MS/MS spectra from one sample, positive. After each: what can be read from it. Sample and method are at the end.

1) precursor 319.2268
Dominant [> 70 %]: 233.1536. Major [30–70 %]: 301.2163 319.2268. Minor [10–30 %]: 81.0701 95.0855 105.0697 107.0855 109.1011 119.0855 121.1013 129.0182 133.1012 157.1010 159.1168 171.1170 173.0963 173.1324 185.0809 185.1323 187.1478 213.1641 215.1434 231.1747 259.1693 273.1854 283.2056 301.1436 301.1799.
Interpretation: Ion formula C20H31O3+; adduct and structure open. Retention 5.7 min.
Assigned peaks: 319.2268: C20H31O3+ (precursor); 301.2163: C20H29O2+ loss of H2O; 283.2056: C20H27O+ loss of 2 H2O; 273.1854: C18H25O2+ loss of C2H6O; 259.1693: C17H23O2+ loss of C3H8O; 233.1536: C15H21O2+ loss of C5H10O; 231.1747: C16H23O+ loss of C4H8O2; 215.1434: C15H19O+ loss of C5H12O2; 213.1641: C16H21+ loss of C4H10O3; 187.1478: C14H19+ loss of C6H12O3; 185.1323: C14H17+ loss of C6H14O3; 173.1324: C13H17+ loss of C7H14O3; 173.0963: C12H13O+ loss of C8H18O2; 171.1170: C13H15+ loss of C7H16O3; 159.1168: C12H15+ loss of C8H16O3; 157.1010: C12H13+ loss of C8H18O3; 133.1012: C10H13+ loss of C10H18O3; 121.1013: C9H13+ loss of C11H18O3; 119.0855: C9H11+; 109.1011: C8H13+; 107.0855: C8H11+; 105.0697: C8H9+; 95.0855: C7H11+; 81.0701: C6H9+

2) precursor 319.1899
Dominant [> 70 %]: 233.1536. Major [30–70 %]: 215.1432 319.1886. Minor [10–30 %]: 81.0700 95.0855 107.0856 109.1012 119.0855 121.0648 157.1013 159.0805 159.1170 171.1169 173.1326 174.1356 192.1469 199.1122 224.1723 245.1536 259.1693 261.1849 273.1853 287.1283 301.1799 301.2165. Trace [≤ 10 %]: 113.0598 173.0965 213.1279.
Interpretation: Ion formula C19H27O4+; adduct and structure open. Retention 5.7 min.
Assigned peaks: 319.1886: C19H27O4+ (precursor); 301.1799: C19H25O3+ loss of H2O; 273.1853: C18H25O2+ loss of CH2O2; 261.1849: C17H25O2+ loss of C2H2O2; 259.1693: C17H23O2+ loss of C2H4O2; 245.1536: C16H21O2+ loss of C3H6O2; 233.1536: C15H21O2+ loss of C4H6O2; 215.1432: C15H19O+ loss of C4H8O3; 213.1279: C15H17O+ loss of C4H10O3; 199.1122: C14H15O+ loss of C5H12O3; 173.1326: C13H17+ loss of C6H10O4; 173.0965: C12H13O+ loss of C7H14O3; 171.1169: C13H15+ loss of C6H12O4; 159.1170: C12H15+ loss of C7H12O4; 159.0805: C11H11O+ loss of C8H16O3; 157.1013: C12H13+ loss of C7H14O4; 121.0648: C8H9O+ loss of C11H18O3; 119.0855: C9H11+; 113.0598: C6H9O2+; 109.1012: C8H13+; 107.0856: C8H11+; 95.0855: C7H11+; 81.0700: C6H9+

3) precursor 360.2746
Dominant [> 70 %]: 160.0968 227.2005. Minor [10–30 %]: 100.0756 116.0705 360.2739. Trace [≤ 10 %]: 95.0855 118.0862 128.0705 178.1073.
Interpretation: Ion formula C19H38NO5+; adduct and structure open. Retention 5.7 min.
Assigned peaks: 360.2739: C19H38NO5+ (precursor); 227.2005: C14H27O2+ loss of C5H11NO3; 178.1073: C7H16NO4+ loss of C12H22O; 160.0968: C7H14NO3+; 128.0705: C6H10NO2+; 116.0705: C5H10NO2+; 100.0756: C5H10NO+

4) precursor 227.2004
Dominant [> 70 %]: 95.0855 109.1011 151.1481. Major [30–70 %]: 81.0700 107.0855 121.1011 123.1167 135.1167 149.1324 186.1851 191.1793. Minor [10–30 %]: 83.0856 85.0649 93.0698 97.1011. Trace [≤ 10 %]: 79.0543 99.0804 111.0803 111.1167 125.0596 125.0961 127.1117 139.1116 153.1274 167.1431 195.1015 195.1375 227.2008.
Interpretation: Ion formula C14H27O2+; adduct and structure open. May be an in-source fragment of scan 3. Retention 5.7 min.
Assigned peaks: 227.2008: C14H27O2+ (precursor); 191.1793: C14H23+ loss of 2 H2O; 167.1431: C11H19O+ loss of C3H8O; 153.1274: C10H17O+ loss of C4H10O; 151.1481: C11H19+ loss of C3H8O2; 149.1324: C11H17+ loss of C3H10O2; 139.1116: C9H15O+ loss of C5H12O; 127.1117: C8H15O+ loss of C6H12O; 125.0961: C8H13O+ loss of C6H14O; 123.1167: C9H15+ loss of C5H12O2; 121.1011: C9H13+ loss of C5H14O2; 111.1167: C8H15+ loss of C6H12O2; 111.0803: C7H11O+ loss of C7H16O; 109.1011: C8H13+ loss of C6H14O2; 107.0855: C8H11+ loss of C6H16O2; 99.0804: C6H11O+ loss of C8H16O; 97.1011: C7H13+ loss of C7H14O2; 95.0855: C7H11+ loss of C7H16O2; 93.0698: C7H9+ loss of C7H18O2; 85.0649: C5H9O+ loss of C9H18O; 83.0856: C6H11+ loss of C8H16O2; 81.0700: C6H9+ loss of C8H18O2; 79.0543: C6H7+ loss of C8H20O2

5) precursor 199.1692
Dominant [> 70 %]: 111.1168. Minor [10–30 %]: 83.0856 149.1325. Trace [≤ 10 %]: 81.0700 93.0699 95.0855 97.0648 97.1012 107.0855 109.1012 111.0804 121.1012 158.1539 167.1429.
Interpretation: Ion formula C12H23O2+; adduct and structure open. Retention 5.6 min.
Assigned peaks: 167.1429: C11H19O+ loss of CH4O; 149.1325: C11H17+ loss of CH6O2; 121.1012: C9H13+ loss of C3H10O2; 111.1168: C8H15+ loss of C4H8O2; 107.0855: C8H11+ loss of C4H12O2; 93.0699: C7H9+ loss of C5H14O2; 83.0856: C6H11+ loss of C6H12O2; 81.0700: C6H9+ loss of C6H14O2

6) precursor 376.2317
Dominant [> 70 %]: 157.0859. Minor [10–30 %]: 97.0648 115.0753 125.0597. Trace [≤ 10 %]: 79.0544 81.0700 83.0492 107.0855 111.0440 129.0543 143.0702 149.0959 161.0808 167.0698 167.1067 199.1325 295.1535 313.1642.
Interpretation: Ion C18H34NO7+, likely [M+NH4]+ of C18H30O7; structure open. Retention 5.6 min.
Assigned peaks: 199.1325: C11H19O3+ loss of C7H15NO4; 167.1067: C10H15O2+; 157.0859: C8H13O3+; 143.0702: C7H11O3+; 125.0597: C7H9O2+; 115.0753: C6H11O2+; 111.0440: C6H7O2+; 97.0648: C6H9O+; 81.0700: C6H9+

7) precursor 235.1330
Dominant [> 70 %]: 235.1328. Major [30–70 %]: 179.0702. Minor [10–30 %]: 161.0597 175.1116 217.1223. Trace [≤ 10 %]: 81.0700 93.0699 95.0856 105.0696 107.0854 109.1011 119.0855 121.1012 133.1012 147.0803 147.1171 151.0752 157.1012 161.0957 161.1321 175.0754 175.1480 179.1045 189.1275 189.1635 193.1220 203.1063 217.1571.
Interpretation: Ion formula C14H19O3+; adduct and structure open. Retention 5.6 min.
Assigned peaks: 235.1328: C14H19O3+ (precursor); 217.1223: C14H17O2+ loss of H2O; 203.1063: C13H15O2+ loss of CH4O; 193.1220: C12H17O2+ loss of C2H2O; 189.1275: C13H17O+ loss of CH2O2; 179.0702: C10H11O3+ loss of C4H8; 175.1116: C12H15O+ loss of C2H4O2; 175.0754: C11H11O2+ loss of C3H8O; 161.1321: C12H17+ loss of C2H2O3; 161.0957: C11H13O+ loss of C3H6O2; 161.0597: C10H9O2+ loss of C4H10O; 157.1012: C12H13+ loss of C2H6O3; 151.0752: C9H11O2+ loss of C5H8O; 147.1171: C11H15+ loss of C3H4O3; 147.0803: C10H11O+ loss of C4H8O2; 133.1012: C10H13+ loss of C4H6O3; 121.1012: C9H13+ loss of C5H6O3; 119.0855: C9H11+ loss of C5H8O3; 109.1011: C8H13+ loss of C6H6O3; 107.0854: C8H11+ loss of C6H8O3; 105.0696: C8H9+ loss of C6H10O3; 95.0856: C7H11+ loss of C7H8O3; 93.0699: C7H9+ loss of C7H10O3; 81.0700: C6H9+ loss of C8H10O3

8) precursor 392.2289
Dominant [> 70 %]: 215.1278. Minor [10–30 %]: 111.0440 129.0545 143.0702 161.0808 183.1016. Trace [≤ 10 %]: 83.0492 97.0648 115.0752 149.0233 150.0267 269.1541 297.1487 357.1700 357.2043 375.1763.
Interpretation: Ion C18H34NO8+, likely [M+NH4]+ of C18H30O8; structure open. Retention 5.6 min.
Assigned peaks: 215.1278: C11H19O4+ loss of C7H15NO4; 183.1016: C10H15O3+; 161.0808: C7H13O4+; 149.0233: C8H5O3+; 143.0702: C7H11O3+; 129.0545: C6H9O3+; 115.0752: C6H11O2+; 111.0440: C6H7O2+
Candidates for C18H30O8 [M+NH4]+, with the chance of each: 0.31 COC(=O)CCCCC(=O)OCCCCOC(=O)CCCCC(=O)OC; 0.69 other

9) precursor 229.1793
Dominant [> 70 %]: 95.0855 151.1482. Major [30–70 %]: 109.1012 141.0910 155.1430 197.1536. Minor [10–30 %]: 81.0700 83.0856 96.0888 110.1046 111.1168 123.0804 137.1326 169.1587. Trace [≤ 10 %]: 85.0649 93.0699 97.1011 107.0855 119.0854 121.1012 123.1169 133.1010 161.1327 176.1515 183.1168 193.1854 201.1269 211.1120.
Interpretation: Ion C13H25O3+, likely [M+H]+ of C13H24O3; structure open. Retention 5.7 min.
Assigned peaks: 197.1536: C12H21O2+ loss of CH4O; 169.1587: C11H21O+ loss of C2H4O2; 161.1327: C12H17+ loss of CH8O3; 155.1430: C10H19O+ loss of C3H6O2; 151.1482: C11H19+ loss of C2H6O3; 141.0910: C8H13O2+ loss of C5H12O; 137.1326: C10H17+ loss of C3H8O3; 133.1010: C10H13+ loss of C3H12O3; 123.1169: C9H15+ loss of C4H10O3; 123.0804: C8H11O+ loss of C5H14O2; 121.1012: C9H13+ loss of C4H12O3; 119.0854: C9H11+ loss of C4H14O3; 111.1168: C8H15+ loss of C5H10O3; 109.1012: C8H13+ loss of C5H12O3; 107.0855: C8H11+ loss of C5H14O3; 97.1011: C7H13+ loss of C6H12O3; 95.0855: C7H11+ loss of C6H14O3; 93.0699: C7H9+ loss of C6H16O3; 85.0649: C5H9O+ loss of C8H16O2; 83.0856: C6H11+ loss of C7H14O3; 81.0700: C6H9+ loss of C7H16O3

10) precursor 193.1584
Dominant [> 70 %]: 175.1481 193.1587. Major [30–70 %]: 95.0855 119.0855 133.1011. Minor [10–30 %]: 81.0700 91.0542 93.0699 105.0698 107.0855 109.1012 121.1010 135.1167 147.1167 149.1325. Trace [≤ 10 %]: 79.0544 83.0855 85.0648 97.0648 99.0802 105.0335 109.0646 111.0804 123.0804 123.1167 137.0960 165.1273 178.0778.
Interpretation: Ion formula C13H21O+; adduct and structure open. May be an in-source fragment. Retention 5.6 min.
Assigned peaks: 193.1587: C13H21O+ (precursor); 175.1481: C13H19+ loss of H2O; 149.1325: C11H17+ loss of C2H4O; 147.1167: C11H15+ loss of C2H6O; 137.0960: C9H13O+ loss of C4H8; 135.1167: C10H15+ loss of C3H6O; 133.1011: C10H13+ loss of C3H8O; 123.0804: C8H11O+ loss of C5H10; 121.1010: C9H13+ loss of C4H8O; 119.0855: C9H11+ loss of C4H10O; 111.0804: C7H11O+ loss of C6H10; 109.1012: C8H13+ loss of C5H8O; 107.0855: C8H11+ loss of C5H10O; 105.0698: C8H9+ loss of C5H12O; 97.0648: C6H9O+ loss of C7H12; 95.0855: C7H11+ loss of C6H10O; 93.0699: C7H9+ loss of C6H12O; 91.0542: C7H7+ loss of C6H14O; 85.0648: C5H9O+ loss of C8H12; 83.0855: C6H11+ loss of C7H10O; 81.0700: C6H9+ loss of C7H12O; 79.0544: C6H7+ loss of C7H14O

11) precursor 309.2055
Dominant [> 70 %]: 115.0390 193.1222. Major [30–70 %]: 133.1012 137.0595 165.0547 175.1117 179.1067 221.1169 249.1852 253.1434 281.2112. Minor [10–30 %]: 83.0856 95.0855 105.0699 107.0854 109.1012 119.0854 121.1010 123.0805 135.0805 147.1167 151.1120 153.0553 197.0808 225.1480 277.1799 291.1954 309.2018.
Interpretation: Ion formula C18H29O4+; adduct and structure open. Retention 5.7 min.
Assigned peaks: 291.1954: C18H27O3+ loss of H2O; 281.2112: C17H29O3+ loss of CO; 277.1799: C17H25O3+ loss of CH4O; 253.1434: C14H21O4+ loss of C4H8; 249.1852: C16H25O2+ loss of C2H4O2; 225.1480: C13H21O3+ loss of C5H8O; 221.1169: C13H17O3+ loss of C5H12O; 197.0808: C10H13O4+ loss of C8H16; 193.1222: C12H17O2+ loss of C6H12O2; 179.1067: C11H15O2+ loss of C7H14O2; 175.1117: C12H15O+ loss of C6H14O3; 165.0547: C9H9O3+ loss of C9H20O; 153.0553: C8H9O3+ loss of C10H20O; 151.1120: C10H15O+ loss of C8H14O3; 147.1167: C11H15+ loss of C7H14O4; 137.0595: C8H9O2+ loss of C10H20O2; 135.0805: C9H11O+ loss of C9H18O3; 133.1012: C10H13+ loss of C8H16O4; 123.0805: C8H11O+ loss of C10H18O3; 121.1010: C9H13+ loss of C9H16O4; 119.0854: C9H11+ loss of C9H18O4; 115.0390: C5H7O3+ loss of C13H22O; 109.1012: C8H13+; 107.0854: C8H11+; 105.0699: C8H9+; 95.0855: C7H11+; 83.0856: C6H11+

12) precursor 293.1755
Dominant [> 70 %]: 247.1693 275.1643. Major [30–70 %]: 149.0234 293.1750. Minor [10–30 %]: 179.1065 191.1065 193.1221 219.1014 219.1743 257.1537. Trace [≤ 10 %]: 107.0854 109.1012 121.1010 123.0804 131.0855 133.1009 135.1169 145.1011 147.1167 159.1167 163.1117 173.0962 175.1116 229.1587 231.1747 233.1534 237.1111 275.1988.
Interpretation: Ion formula C17H25O4+; adduct and structure open. Retention 5.7 min.
Assigned peaks: 293.1750: C17H25O4+ (precursor); 275.1643: C17H23O3+ loss of H2O; 257.1537: C17H21O2+ loss of 2 H2O; 247.1693: C16H23O2+ loss of CH2O2; 233.1534: C15H21O2+ loss of C2H4O2; 231.1747: C16H23O+ loss of CH2O3; 229.1587: C16H21O+ loss of CH2O2 + H2O; 219.1743: C15H23O+ loss of C2H2O3; 219.1014: C13H15O3+ loss of C4H10O; 193.1221: C12H17O2+ loss of C5H8O2; 191.1065: C12H15O2+ loss of C5H10O2; 179.1065: C11H15O2+ loss of C6H10O2; 175.1116: C12H15O+ loss of C5H10O3; 173.0962: C12H13O+ loss of C5H12O3; 163.1117: C11H15O+ loss of C6H10O3; 159.1167: C12H15+ loss of C5H10O4; 149.0234: C8H5O3+ loss of C9H20O; 147.1167: C11H15+ loss of C6H10O4; 145.1011: C11H13+ loss of C6H12O4; 135.1169: C10H15+ loss of C7H10O4; 133.1009: C10H13+ loss of C7H12O4; 131.0855: C10H11+ loss of C7H14O4; 123.0804: C8H11O+ loss of C9H14O3; 121.1010: C9H13+ loss of C8H12O4; 109.1012: C8H13+ loss of C9H12O4; 107.0854: C8H11+ loss of C9H14O4

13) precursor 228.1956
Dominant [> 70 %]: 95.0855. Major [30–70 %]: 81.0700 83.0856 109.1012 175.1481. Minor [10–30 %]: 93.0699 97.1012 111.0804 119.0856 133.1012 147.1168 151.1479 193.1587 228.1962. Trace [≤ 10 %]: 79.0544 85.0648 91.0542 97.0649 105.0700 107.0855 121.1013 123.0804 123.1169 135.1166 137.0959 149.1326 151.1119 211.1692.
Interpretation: Ion formula C13H26NO2+; adduct and structure open. Class: Fatty Acyls. Retention 5.7 min.
Assigned peaks: 228.1962: C13H26NO2+ (precursor); 211.1692: C13H23O2+ loss of NH3; 193.1587: C13H21O+ loss of H2O + NH3; 175.1481: C13H19+ loss of 2 H2O + NH3; 151.1479: C11H19+ loss of C2H7NO2; 151.1119: C10H15O+ loss of C3H11NO; 149.1326: C11H17+ loss of C2H9NO2; 147.1168: C11H15+ loss of C2H11NO2; 135.1166: C10H15+ loss of C3H11NO2; 133.1012: C10H13+ loss of C3H13NO2; 123.1169: C9H15+ loss of C4H11NO2; 123.0804: C8H11O+ loss of C5H15NO; 121.1013: C9H13+ loss of C4H13NO2; 119.0856: C9H11+ loss of C4H15NO2; 111.0804: C7H11O+ loss of C6H15NO; 109.1012: C8H13+ loss of C5H13NO2; 107.0855: C8H11+ loss of C5H15NO2; 105.0700: C8H9+ loss of C5H17NO2; 97.1012: C7H13+ loss of C6H13NO2; 97.0649: C6H9O+ loss of C7H17NO; 95.0855: C7H11+ loss of C6H15NO2; 93.0699: C7H9+ loss of C6H17NO2; 91.0542: C7H7+ loss of C6H19NO2; 85.0648: C5H9O+ loss of C8H17NO; 83.0856: C6H11+ loss of C7H15NO2; 81.0700: C6H9+ loss of C7H17NO2; 79.0544: C6H7+ loss of C7H19NO2

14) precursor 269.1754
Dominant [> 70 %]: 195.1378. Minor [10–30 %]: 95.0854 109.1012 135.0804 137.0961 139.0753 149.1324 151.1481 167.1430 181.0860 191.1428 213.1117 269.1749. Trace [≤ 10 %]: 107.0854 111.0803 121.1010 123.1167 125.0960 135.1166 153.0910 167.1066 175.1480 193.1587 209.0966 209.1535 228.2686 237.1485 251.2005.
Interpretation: Ion C15H25O4+, likely [M+H]+ of C15H24O4; structure open. Retention 5.7 min.
Assigned peaks: 269.1749: C15H25O4+ (precursor); 237.1485: C14H21O3+ loss of CH4O; 213.1117: C11H17O4+ loss of C4H8; 209.1535: C13H21O2+ loss of C2H4O2; 195.1378: C12H19O2+ loss of C3H6O2; 193.1587: C13H21O+ loss of C2H4O3; 191.1428: C13H19O+ loss of C2H6O3; 181.0860: C10H13O3+ loss of C5H12O; 175.1480: C13H19+ loss of C2H6O4; 167.1430: C11H19O+ loss of C4H6O3; 167.1066: C10H15O2+ loss of C5H10O2; 153.0910: C9H13O2+ loss of C6H12O2; 151.1481: C11H19+ loss of C4H6O4; 149.1324: C11H17+ loss of C4H8O4; 139.0753: C8H11O2+ loss of C7H14O2; 137.0961: C9H13O+ loss of C6H12O3; 135.1166: C10H15+ loss of C5H10O4; 135.0804: C9H11O+ loss of C6H14O3; 125.0960: C8H13O+ loss of C7H12O3; 123.1167: C9H15+ loss of C6H10O4; 121.1010: C9H13+ loss of C6H12O4; 111.0803: C7H11O+ loss of C8H14O3; 109.1012: C8H13+ loss of C7H12O4; 107.0854: C8H11+ loss of C7H14O4; 95.0854: C7H11+ loss of C8H14O4

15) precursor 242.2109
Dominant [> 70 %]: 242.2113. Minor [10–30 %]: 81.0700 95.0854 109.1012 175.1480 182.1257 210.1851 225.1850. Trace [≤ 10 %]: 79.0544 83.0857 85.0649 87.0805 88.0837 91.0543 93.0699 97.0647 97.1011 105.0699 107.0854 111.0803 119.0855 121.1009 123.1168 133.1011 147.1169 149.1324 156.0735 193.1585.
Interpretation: Ion formula C14H28NO2+; adduct and structure open. Retention 5.6 min.
Assigned peaks: 242.2113: C14H28NO2+ (precursor); 225.1850: C14H25O2+ loss of NH3; 210.1851: C13H24NO+ loss of CH4O; 193.1585: C13H21O+ loss of CH7NO; 175.1480: C13H19+ loss of CH9NO2; 149.1324: C11H17+ loss of C3H11NO2; 147.1169: C11H15+ loss of C3H13NO2; 133.1011: C10H13+ loss of C4H15NO2; 123.1168: C9H15+ loss of C5H13NO2; 121.1009: C9H13+ loss of C5H15NO2; 119.0855: C9H11+ loss of C5H17NO2; 111.0803: C7H11O+ loss of C7H17NO; 109.1012: C8H13+ loss of C6H15NO2; 107.0854: C8H11+ loss of C6H17NO2; 105.0699: C8H9+ loss of C6H19NO2; 97.1011: C7H13+ loss of C7H15NO2; 97.0647: C6H9O+ loss of C8H19NO; 95.0854: C7H11+ loss of C7H17NO2; 93.0699: C7H9+ loss of C7H19NO2; 91.0543: C7H7+ loss of C7H21NO2; 87.0805: C5H11O+ loss of C9H17NO; 85.0649: C5H9O+ loss of C9H19NO; 83.0857: C6H11+ loss of C8H17NO2; 81.0700: C6H9+ loss of C8H19NO2; 79.0544: C6H7+ loss of C8H21NO2

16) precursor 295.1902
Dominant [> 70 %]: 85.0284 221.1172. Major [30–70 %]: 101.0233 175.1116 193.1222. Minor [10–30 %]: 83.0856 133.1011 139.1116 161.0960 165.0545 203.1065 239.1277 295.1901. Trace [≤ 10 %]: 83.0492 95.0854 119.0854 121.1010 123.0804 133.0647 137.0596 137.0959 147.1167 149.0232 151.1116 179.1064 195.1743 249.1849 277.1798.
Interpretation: Ion C17H27O4+, likely [M+H]+ of C17H26O4; structure open. Retention 5.6 min.
Assigned peaks: 295.1901: C17H27O4+ (precursor); 249.1849: C16H25O2+ loss of CH2O2; 239.1277: C13H19O4+ loss of C4H8; 221.1172: C13H17O3+ loss of C4H10O; 195.1743: C13H23O+ loss of C4H4O3; 193.1222: C12H17O2+ loss of C5H10O2; 179.1064: C11H15O2+ loss of C6H12O2; 175.1116: C12H15O+ loss of C5H12O3; 165.0545: C9H9O3+ loss of C8H18O; 161.0960: C11H13O+ loss of C6H14O3; 149.0232: C8H5O3+ loss of C9H22O; 139.1116: C9H15O+ loss of C8H12O3; 137.0596: C8H9O2+ loss of C9H18O2; 133.1011: C10H13+ loss of C7H14O4; 121.1010: C9H13+ loss of C8H14O4; 119.0854: C9H11+ loss of C8H16O4; 101.0233: C4H5O3+ loss of C13H22O; 85.0284: C4H5O2+; 83.0856: C6H11+

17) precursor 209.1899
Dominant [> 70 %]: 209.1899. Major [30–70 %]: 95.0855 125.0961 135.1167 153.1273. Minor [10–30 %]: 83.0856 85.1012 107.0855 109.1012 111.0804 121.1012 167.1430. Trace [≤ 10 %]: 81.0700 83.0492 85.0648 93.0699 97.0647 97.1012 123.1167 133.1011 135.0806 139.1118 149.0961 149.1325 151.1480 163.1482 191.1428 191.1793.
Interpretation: Ion formula C14H25O+; adduct and structure open. Retention 5.6 min.
Assigned peaks: 209.1899: C14H25O+ (precursor); 191.1793: C14H23+ loss of H2O; 167.1430: C11H19O+ loss of C3H6; 163.1482: C12H19+ loss of C2H6O; 153.1273: C10H17O+ loss of C4H8; 151.1480: C11H19+ loss of C3H6O; 149.1325: C11H17+ loss of C3H8O; 139.1118: C9H15O+ loss of C5H10; 135.1167: C10H15+ loss of C4H10O; 125.0961: C8H13O+ loss of C6H12; 123.1167: C9H15+ loss of C5H10O; 121.1012: C9H13+ loss of C5H12O; 111.0804: C7H11O+ loss of C7H14; 109.1012: C8H13+ loss of C6H12O; 107.0855: C8H11+ loss of C6H14O; 97.1012: C7H13+ loss of C7H12O; 97.0647: C6H9O+ loss of C8H16; 95.0855: C7H11+ loss of C7H14O; 93.0699: C7H9+ loss of C7H16O; 85.1012: C6H13+ loss of C8H12O; 85.0648: C5H9O+ loss of C9H16; 83.0856: C6H11+ loss of C8H14O; 83.0492: C5H7O+ loss of C9H18; 81.0700: C6H9+ loss of C8H16O
Candidates for C14H26O2 [M+H-H2O]+, with the chance of each: 0.30 2,4,7,9-Tetramethyl-5-decyne-4,7-diol, CC(C)CC(C)(O)C#CC(C)(O)CC(C)C; 0.70 other

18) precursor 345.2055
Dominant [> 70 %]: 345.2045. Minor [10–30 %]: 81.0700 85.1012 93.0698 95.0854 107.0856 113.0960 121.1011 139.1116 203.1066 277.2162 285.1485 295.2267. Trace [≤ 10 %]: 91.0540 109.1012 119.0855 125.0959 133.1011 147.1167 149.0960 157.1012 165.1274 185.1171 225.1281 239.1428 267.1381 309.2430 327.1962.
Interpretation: Ion formula C21H29O4+; adduct and structure open. Retention 5.6 min.
Assigned peaks: 345.2045: C21H29O4+ (precursor); 327.1962: C21H27O3+ loss of H2O; 285.1485: C18H21O3+ loss of C3H8O; 267.1381: C18H19O2+ loss of C3H10O2; 239.1428: C17H19O+ loss of C4H10O3; 225.1281: C16H17O+ loss of C5H12O3; 203.1066: C13H15O2+ loss of C8H14O2; 185.1171: C10H17O3+ loss of C11H12O; 165.1274: C11H17O+ loss of C10H12O3; 157.1012: C12H13+ loss of C9H16O4; 149.0960: C10H13O+ loss of C11H16O3; 147.1167: C11H15+ loss of C10H14O4; 139.1116: C9H15O+; 133.1011: C10H13+; 125.0959: C8H13O+; 121.1011: C9H13+; 119.0855: C9H11+; 113.0960: C7H13O+; 109.1012: C8H13+; 107.0856: C8H11+; 95.0854: C7H11+; 93.0698: C7H9+; 91.0540: C7H7+; 85.1012: C6H13+; 81.0700: C6H9+

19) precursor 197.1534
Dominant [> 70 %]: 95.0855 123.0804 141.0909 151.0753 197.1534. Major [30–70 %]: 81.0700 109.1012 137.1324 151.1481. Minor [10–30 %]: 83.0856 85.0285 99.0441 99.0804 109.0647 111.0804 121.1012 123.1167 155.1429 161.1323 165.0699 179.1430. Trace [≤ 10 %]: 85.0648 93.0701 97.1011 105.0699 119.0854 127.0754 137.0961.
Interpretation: Ion formula C12H21O2+; adduct and structure open. Retention 5.7 min.
Assigned peaks: 197.1534: C12H21O2+ (precursor); 179.1430: C12H19O+ loss of H2O; 161.1323: C12H17+ loss of 2 H2O; 155.1429: C10H19O+ loss of C2H2O; 151.1481: C11H19+ loss of CH2O2; 141.0909: C8H13O2+ loss of C4H8; 137.1324: C10H17+ loss of C2H4O2; 137.0961: C9H13O+ loss of C3H8O; 127.0754: C7H11O2+ loss of C5H10; 123.1167: C9H15+ loss of C3H6O2; 123.0804: C8H11O+ loss of C4H10O; 121.1012: C9H13+ loss of C3H8O2; 119.0854: C9H11+ loss of C3H10O2; 111.0804: C7H11O+ loss of C5H10O; 109.1012: C8H13+ loss of C4H8O2; 109.0647: C7H9O+ loss of C5H12O; 105.0699: C8H9+ loss of C4H12O2; 99.0804: C6H11O+ loss of C6H10O; 99.0441: C5H7O2+ loss of C7H14; 97.1011: C7H13+ loss of C5H8O2; 95.0855: C7H11+ loss of C5H10O2; 93.0701: C7H9+ loss of C5H12O2; 85.0648: C5H9O+ loss of C7H12O; 85.0285: C4H5O2+ loss of C8H16; 83.0856: C6H11+ loss of C6H10O2; 81.0700: C6H9+ loss of C6H12O2

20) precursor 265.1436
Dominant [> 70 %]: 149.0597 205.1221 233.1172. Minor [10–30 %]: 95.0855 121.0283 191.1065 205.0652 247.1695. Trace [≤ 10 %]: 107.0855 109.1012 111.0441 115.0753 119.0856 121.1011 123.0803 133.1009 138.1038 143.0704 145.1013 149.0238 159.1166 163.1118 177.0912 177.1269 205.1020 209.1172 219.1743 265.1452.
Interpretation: Ion formula C15H21O4+; adduct and structure open. Class: Organooxygen compounds. Retention 5.7 min.
Assigned peaks: 265.1452: C15H21O4+ (precursor); 233.1172: C14H17O3+ loss of CH4O; 209.1172: C12H17O3+ loss of C3H4O; 205.1221: C13H17O2+ loss of C2H4O2; 191.1065: C12H15O2+ loss of C3H6O2; 177.1269: C12H17O+ loss of C3H4O3; 177.0912: C11H13O2+ loss of C4H8O2; 163.1118: C11H15O+ loss of C4H6O3; 159.1166: C12H15+ loss of C3H6O4; 149.0597: C9H9O2+ loss of C6H12O2; 149.0238: C8H5O3+ loss of C7H16O; 145.1013: C11H13+ loss of C4H8O4; 143.0704: C7H11O3+ loss of C8H10O; 133.1009: C10H13+ loss of C5H8O4; 123.0803: C8H11O+ loss of C7H10O3; 121.1011: C9H13+ loss of C6H8O4; 121.0283: C7H5O2+ loss of C8H16O2; 119.0856: C9H11+ loss of C6H10O4; 115.0753: C6H11O2+ loss of C9H10O2; 111.0441: C6H7O2+ loss of C9H14O2; 109.1012: C8H13+ loss of C7H8O4; 107.0855: C8H11+ loss of C7H10O4; 95.0855: C7H11+ loss of C8H10O4

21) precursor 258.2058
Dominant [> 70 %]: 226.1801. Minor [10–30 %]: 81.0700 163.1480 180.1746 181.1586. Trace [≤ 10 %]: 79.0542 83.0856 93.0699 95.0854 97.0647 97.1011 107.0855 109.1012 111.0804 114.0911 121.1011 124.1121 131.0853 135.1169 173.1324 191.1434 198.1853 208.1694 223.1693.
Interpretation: Ion C14H28NO3+, likely [M+H]+ of C14H27NO3; structure open. Class: Fatty Acyls. Retention 5.6 min.
Assigned peaks: 226.1801: C13H24NO2+ loss of CH4O; 208.1694: C13H22NO+ loss of CH6O2; 198.1853: C12H24NO+ loss of C2H4O2; 181.1586: C12H21O+ loss of C2H7NO2; 180.1746: C12H22N+ loss of C2H6O3; 173.1324: C13H17+ loss of CH11NO3; 163.1480: C12H19+ loss of C2H9NO3; 121.1011: C9H13+ loss of C5H15NO3; 107.0855: C8H11+ loss of C6H17NO3; 97.1011: C7H13+ loss of C7H15NO3; 95.0854: C7H11+ loss of C7H17NO3; 93.0699: C7H9+ loss of C7H19NO3; 83.0856: C6H11+ loss of C8H17NO3; 81.0700: C6H9+ loss of C8H19NO3
Candidates for C14H27NO3 [M+H]+, with the chance of each: 0.09 COC(=O)CCCCCCCCCCCC(N)=O (in silico); 0.03 14-amino-14-oxotetradecanoic acid, NC(=O)CCCCCCCCCCCCC(=O)O (in silico); 0.88 other

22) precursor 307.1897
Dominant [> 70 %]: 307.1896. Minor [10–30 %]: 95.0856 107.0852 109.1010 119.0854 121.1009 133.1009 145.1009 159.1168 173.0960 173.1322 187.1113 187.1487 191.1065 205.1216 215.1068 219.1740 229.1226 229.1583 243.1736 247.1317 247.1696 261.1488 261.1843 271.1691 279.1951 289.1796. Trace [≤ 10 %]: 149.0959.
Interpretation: Ion formula C18H27O4+; adduct and structure open. Retention 5.6 min.
Assigned peaks: 307.1896: C18H27O4+ (precursor); 289.1796: C18H25O3+ loss of H2O; 279.1951: C17H27O3+ loss of CO; 271.1691: C18H23O2+ loss of 2 H2O; 261.1843: C17H25O2+ loss of CH2O2; 261.1488: C16H21O3+ loss of C2H6O; 247.1696: C16H23O2+ loss of C2H4O2; 243.1736: C17H23O+ loss of CH2O2 + H2O; 229.1583: C16H21O+ loss of C2H6O3; 229.1226: C15H17O2+ loss of C3H10O2; 219.1740: C15H23O+ loss of C3H4O3; 205.1216: C13H17O2+ loss of C5H10O2; 191.1065: C12H15O2+ loss of C6H12O2; 187.1487: C14H19+ loss of C4H8O4; 187.1113: C13H15O+ loss of C5H12O3; 173.1322: C13H17+ loss of C5H10O4; 173.0960: C12H13O+ loss of C6H14O3; 159.1168: C12H15+ loss of C6H12O4; 149.0959: C10H13O+ loss of C8H14O3; 145.1009: C11H13+ loss of C7H14O4; 133.1009: C10H13+ loss of C8H14O4; 121.1009: C9H13+ loss of C9H14O4; 119.0854: C9H11+ loss of C9H16O4; 109.1010: C8H13+ loss of C10H14O4; 107.0852: C8H11+; 95.0856: C7H11+

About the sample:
Source given for the study: environmental samples
MS platform: Q Exactive
Preparation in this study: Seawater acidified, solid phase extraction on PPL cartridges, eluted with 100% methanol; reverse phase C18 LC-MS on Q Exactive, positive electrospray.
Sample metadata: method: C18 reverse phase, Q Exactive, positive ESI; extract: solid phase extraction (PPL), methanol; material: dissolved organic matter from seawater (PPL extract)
Dataset: Lab ETNP 2017 and 2018
Tags: DOM, marine metabolomes
